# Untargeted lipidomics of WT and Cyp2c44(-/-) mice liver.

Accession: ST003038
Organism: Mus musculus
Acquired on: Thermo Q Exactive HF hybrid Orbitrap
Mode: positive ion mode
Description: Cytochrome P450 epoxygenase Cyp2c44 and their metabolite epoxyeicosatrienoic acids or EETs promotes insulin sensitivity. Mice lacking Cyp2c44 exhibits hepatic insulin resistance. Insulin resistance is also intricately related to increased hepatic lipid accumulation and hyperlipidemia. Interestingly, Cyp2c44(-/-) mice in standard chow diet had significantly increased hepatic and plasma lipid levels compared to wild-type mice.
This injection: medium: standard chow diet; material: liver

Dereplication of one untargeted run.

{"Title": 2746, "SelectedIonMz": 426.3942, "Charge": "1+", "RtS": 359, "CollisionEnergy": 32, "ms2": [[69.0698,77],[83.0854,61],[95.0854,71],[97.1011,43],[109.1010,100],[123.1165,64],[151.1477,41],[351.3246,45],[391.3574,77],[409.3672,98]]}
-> Level 3: related to FA 22:1 amide, with +C4H8O2 (+88.0524 Da). That gives C26H51NO3 ([M+H]+). The link is tentative.
Fragment ions: 69.0698 = C5H9+; 83.0854 = C6H11+; 95.0854 = C7H11+; 97.1011 = C7H13+; 109.1010 = C8H13+; 391.3574 = C26H47O2+ (H2O + NH3 lost); 409.3672 = C26H49O3+ (NH3 lost)

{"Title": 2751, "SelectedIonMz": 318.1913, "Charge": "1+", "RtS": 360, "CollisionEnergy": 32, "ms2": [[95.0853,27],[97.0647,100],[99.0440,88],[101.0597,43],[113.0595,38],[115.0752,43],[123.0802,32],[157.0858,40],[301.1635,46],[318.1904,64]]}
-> The ion is C15H28NO6+.
Fragment ions: 95.0853 = C7H11+; 97.0647 = C6H9O+; 99.0440 = C5H7O2+; 101.0597 = C5H9O2+; 113.0595 = C6H9O2+; 115.0752 = C6H11O2+; 157.0858 = C8H13O3+ (C7H15NO3 lost); 301.1635 = C15H25O6+ (NH3 lost); 318.1904 = precursor

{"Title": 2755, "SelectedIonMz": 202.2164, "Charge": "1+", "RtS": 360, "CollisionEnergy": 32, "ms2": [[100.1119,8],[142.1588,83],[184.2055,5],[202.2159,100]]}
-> Likely formula C12H27NO ([M+H]+, ion C12H28NO+). Class: Organonitrogen compounds.
Fragment ions: 100.1119 = C6H14N+ (C6H14O lost); 142.1588 = C9H20N+ (C3H8O lost); 184.2055 = C12H26N+ (H2O lost); 202.2159 = precursor
Ranked candidates for C12H27NO [M+H]+: 4-(dibutylamino)butan-2-ol, CCCCN(CCCC)CCC(C)O (in silico) (16%); something else (84%)

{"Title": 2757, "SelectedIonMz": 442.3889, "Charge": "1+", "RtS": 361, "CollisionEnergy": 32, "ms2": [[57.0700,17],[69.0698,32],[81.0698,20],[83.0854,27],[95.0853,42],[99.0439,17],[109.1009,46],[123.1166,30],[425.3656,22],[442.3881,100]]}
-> The ion is C26H52NO4+.
Fragment ions: 57.0700 = C4H9+; 69.0698 = C5H9+; 81.0698 = C6H9+; 83.0854 = C6H11+; 95.0853 = C7H11+; 99.0439 = C5H7O2+; 109.1009 = C8H13+; 442.3881 = precursor

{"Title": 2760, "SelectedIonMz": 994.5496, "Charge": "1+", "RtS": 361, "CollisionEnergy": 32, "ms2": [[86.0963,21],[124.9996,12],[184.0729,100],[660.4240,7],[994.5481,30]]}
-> Unknown.

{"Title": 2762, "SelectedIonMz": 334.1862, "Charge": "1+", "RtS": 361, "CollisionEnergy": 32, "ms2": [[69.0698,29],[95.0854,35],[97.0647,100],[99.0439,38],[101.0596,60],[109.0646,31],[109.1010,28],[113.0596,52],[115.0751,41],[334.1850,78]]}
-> Likely formula C15H24O7 ([M+NH4]+, ion C15H28NO7+).
Fragment ions: 69.0698 = C5H9+; 95.0854 = C7H11+; 97.0647 = C6H9O+; 99.0439 = C5H7O2+; 101.0596 = C5H9O2+; 109.0646 = C7H9O+; 109.1010 = C8H13+; 113.0596 = C6H9O2+; 115.0751 = C6H11O2+; 334.1850 = precursor

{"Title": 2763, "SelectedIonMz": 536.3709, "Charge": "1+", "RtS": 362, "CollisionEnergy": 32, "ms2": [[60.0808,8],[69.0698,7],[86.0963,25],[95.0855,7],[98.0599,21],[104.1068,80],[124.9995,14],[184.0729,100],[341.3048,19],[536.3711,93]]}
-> LPC 19:1, C27H54NO7P, [M+H]+; lysophosphatidylcholine by its class-specific fragments.
Fragment ions: 60.0808 = C3H10N+; 69.0698 = C5H9+; 86.0963 = C5H12N+; 95.0855 = C7H11+; 98.0599 = C5H8NO+; 104.1068 = C5H14NO+; 124.9995 = C2H6O4P+; 184.0729 = C5H15NO4P+; 341.3048 = C21H41O3+ (C6H14NO4P lost); 536.3711 = precursor

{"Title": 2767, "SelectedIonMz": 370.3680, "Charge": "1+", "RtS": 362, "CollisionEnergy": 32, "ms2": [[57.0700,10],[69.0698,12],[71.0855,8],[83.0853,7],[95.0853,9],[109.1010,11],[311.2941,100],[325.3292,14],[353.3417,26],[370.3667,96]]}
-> The ion is C23H48NO2+.
Fragment ions: 57.0700 = C4H9+; 69.0698 = C5H9+; 71.0855 = C5H11+; 83.0853 = C6H11+; 95.0853 = C7H11+; 109.1010 = C8H13+; 311.2941 = C20H39O2+ (C3H9N lost); 353.3417 = C23H45O2+ (NH3 lost); 370.3667 = precursor

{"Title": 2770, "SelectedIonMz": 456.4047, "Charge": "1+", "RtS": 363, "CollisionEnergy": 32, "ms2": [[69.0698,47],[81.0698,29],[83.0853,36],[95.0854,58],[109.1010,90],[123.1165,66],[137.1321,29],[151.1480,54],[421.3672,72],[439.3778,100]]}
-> The ion is C27H54NO4+.
Fragment ions: 69.0698 = C5H9+; 81.0698 = C6H9+; 83.0853 = C6H11+; 95.0854 = C7H11+; 109.1010 = C8H13+; 137.1321 = C10H17+; 151.1480 = C11H19+; 421.3672 = C27H49O3+ (H2O + NH3 lost); 439.3778 = C27H51O4+ (NH3 lost)

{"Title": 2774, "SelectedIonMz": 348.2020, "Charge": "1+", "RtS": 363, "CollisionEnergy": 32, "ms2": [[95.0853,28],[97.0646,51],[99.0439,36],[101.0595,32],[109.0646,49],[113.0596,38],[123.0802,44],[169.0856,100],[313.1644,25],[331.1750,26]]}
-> Likely formula C16H26O7 ([M+NH4]+, ion C16H30NO7+).
Fragment ions: 95.0853 = C7H11+; 97.0646 = C6H9O+; 99.0439 = C5H7O2+; 101.0595 = C5H9O2+; 109.0646 = C7H9O+; 113.0596 = C6H9O2+; 169.0856 = C9H13O3+ (C7H17NO4 lost); 313.1644 = C16H25O6+ (H2O + NH3 lost); 331.1750 = C16H27O7+ (NH3 lost)

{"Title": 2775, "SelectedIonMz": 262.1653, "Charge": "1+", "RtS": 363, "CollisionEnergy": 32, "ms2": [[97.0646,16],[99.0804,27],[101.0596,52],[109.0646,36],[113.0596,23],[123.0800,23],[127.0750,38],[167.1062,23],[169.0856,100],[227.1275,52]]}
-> The ion is C12H24NO5+.
Fragment ions: 97.0646 = C6H9O+ (C6H15NO4 lost); 99.0804 = C6H11O+ (C6H13NO4 lost); 101.0596 = C5H9O2+ (C7H15NO3 lost); 109.0646 = C7H9O+ (C5H15NO4 lost); 113.0596 = C6H9O2+ (C6H15NO3 lost); 127.0750 = C7H11O2+ (C5H13NO3 lost); 167.1062 = C10H15O2+ (C2H9NO3 lost); 169.0856 = C9H13O3+ (C3H11NO2 lost); 227.1275 = C12H19O4+ (H2O + NH3 lost)

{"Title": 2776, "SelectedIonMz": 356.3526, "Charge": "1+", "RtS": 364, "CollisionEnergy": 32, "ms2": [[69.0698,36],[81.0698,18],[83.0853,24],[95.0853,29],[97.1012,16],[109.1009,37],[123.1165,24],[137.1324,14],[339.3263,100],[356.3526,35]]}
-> Likely formula C22H42O2 ([M+NH4]+, ion C22H46NO2+).
Fragment ions: 69.0698 = C5H9+; 81.0698 = C6H9+; 83.0853 = C6H11+; 95.0853 = C7H11+; 97.1012 = C7H13+; 109.1009 = C8H13+; 137.1324 = C10H17+; 339.3263 = C22H43O2+ (NH3 lost); 356.3526 = precursor

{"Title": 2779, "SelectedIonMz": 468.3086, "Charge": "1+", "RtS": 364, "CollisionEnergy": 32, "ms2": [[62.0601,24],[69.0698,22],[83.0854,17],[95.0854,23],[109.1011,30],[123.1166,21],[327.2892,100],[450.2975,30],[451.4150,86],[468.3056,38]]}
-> lysophosphatidylethanolamine; LPE 17:0; C22H46NO7P; [M+H]+.
Fragment ions: 62.0601 = C2H8NO+; 69.0698 = C5H9+; 83.0854 = C6H11+; 95.0854 = C7H11+; 109.1011 = C8H13+; 327.2892 = C20H39O3+ (C2H8NO4P lost); 450.2975 = C22H45NO6P+ (H2O lost); 468.3056 = precursor

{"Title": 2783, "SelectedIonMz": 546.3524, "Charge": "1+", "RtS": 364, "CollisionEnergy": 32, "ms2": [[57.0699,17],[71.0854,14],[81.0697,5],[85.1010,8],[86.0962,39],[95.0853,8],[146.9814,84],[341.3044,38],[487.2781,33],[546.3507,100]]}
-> The ion is C26H54NNaO7P+. Class: Glycerophospholipids.
Fragment ions: 57.0699 = C4H9+; 71.0854 = C5H11+; 81.0697 = C6H9+; 85.1010 = C6H13+; 86.0962 = C5H12N+; 95.0853 = C7H11+; 146.9814 = C2H5NaO4P+; 341.3044 = C21H41O3+; 487.2781 = C23H45NaO7P+ (C3H9N lost); 546.3507 = precursor

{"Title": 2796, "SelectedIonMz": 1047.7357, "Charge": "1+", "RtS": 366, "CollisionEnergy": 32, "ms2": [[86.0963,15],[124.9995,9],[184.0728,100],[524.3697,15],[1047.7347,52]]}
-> The ion is C52H109N2O14P2+.
Fragment ions: 86.0963 = C5H12N+; 124.9995 = C2H6O4P+; 184.0728 = C5H15NO4P+; 1047.7347 = precursor

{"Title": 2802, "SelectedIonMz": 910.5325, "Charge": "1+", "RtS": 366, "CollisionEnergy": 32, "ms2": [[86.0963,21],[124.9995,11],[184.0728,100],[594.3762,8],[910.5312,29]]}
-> Unknown.

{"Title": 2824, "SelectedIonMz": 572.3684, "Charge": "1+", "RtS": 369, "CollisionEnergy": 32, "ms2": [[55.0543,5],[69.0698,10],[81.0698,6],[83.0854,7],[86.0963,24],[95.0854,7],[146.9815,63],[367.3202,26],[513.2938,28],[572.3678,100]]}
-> Likely formula C28H56NO7P ([M+Na]+, ion C28H56NNaO7P+).
Fragment ions: 55.0543 = C4H7+; 69.0698 = C5H9+; 81.0698 = C6H9+; 83.0854 = C6H11+; 86.0963 = C5H12N+; 95.0854 = C7H11+; 146.9815 = C2H5NaO4P+; 367.3202 = C23H43O3+; 513.2938 = C25H47NaO7P+ (C3H9N lost); 572.3678 = precursor

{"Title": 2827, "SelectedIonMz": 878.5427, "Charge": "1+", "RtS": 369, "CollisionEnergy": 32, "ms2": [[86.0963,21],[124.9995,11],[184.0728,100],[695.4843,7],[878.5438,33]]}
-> Unassigned.

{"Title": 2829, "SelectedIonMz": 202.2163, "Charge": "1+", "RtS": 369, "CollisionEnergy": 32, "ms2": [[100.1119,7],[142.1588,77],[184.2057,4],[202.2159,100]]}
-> Likely formula C12H27NO ([M+H]+, ion C12H28NO+). Class: Organonitrogen compounds.
Fragment ions: 100.1119 = C6H14N+ (C6H14O lost); 142.1588 = C9H20N+ (C3H8O lost); 184.2057 = C12H26N+ (H2O lost); 202.2159 = precursor
Ranked candidates for C12H27NO [M+H]+: 4-(dibutylamino)butan-2-ol, CCCCN(CCCC)CCC(C)O (in silico) (16%); something else (84%)

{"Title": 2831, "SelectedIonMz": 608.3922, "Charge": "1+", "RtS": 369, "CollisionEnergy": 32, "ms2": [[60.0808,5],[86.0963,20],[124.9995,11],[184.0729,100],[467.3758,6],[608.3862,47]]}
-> The ion is C30H59NO9P+.
Fragment ions: 60.0808 = C3H10N+; 86.0963 = C5H12N+; 124.9995 = C2H6O4P+; 184.0729 = C5H15NO4P+; 608.3862 = precursor
